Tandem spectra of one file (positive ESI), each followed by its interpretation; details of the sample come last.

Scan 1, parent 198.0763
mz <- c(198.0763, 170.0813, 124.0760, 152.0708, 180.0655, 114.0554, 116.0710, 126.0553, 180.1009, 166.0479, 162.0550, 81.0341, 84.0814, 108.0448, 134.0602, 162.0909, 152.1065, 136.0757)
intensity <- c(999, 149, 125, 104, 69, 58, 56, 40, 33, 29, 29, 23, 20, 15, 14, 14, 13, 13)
ion <- c("C9H12NO4+ (precursor)", "C8H12NO3+", "C7H10NO+", "C8H10NO2+", "C9H10NO3+", "C5H8NO2+", "C5H10NO2+", "C6H8NO2+", NA, NA, "C9H8NO2+", "C5H5O+", "C5H10N+", "C6H6NO+", "C8H8NO+", NA, NA, "C8H10NO+")
-> The ion is C9H12NO4+. Confidence 1.00. Retention 0.7 min.

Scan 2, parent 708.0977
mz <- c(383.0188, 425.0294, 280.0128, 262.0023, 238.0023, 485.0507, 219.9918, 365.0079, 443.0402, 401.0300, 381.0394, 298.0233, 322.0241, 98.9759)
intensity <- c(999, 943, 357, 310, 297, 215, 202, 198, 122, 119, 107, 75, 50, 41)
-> Unknown. Retention 0.7 min.

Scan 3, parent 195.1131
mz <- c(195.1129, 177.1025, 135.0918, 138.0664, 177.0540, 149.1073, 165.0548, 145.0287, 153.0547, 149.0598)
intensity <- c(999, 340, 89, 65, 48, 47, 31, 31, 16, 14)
ion <- c("C10H15N2O2+ (precursor)", "C10H13N2O+", "C8H11N2+", NA, NA, "C9H13N2+", NA, NA, NA, "C9H9O2+")
-> Likely formula C10H14N2O2 ([M+H]+, ion C10H15N2O2+). Confidence 0.73. Retention 0.7 min.
Possible structures for C10H14N2O2 [M+H]+ (probability): 3-(4,5,6,7-tetrahydro-1H-indazol-3-yl)propanoic acid, O=C(O)CCc1n[nH]c2c1CCCC2, p=0.16 | 3-(4,5,6,7-tetrahydro-1H-benzimidazol-2-yl)propanoic acid, O=C(O)CCc1nc2c([nH]1)CCCC2, p=0.10 | Laccarin, CC(O)=C1C(O)=NC2C1=NCCC2C, p=0.05 | other, p=0.69

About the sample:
Species: Mus musculus
MS platform: Q Exactive
Preparation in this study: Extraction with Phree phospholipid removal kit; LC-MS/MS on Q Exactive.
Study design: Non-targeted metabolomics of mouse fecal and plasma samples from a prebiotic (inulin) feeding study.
Material: feces
Extract: Phree phospholipid removal kit
Treatment: inulin prebiotic
Data set: Plasma and Fecal Samples
Repository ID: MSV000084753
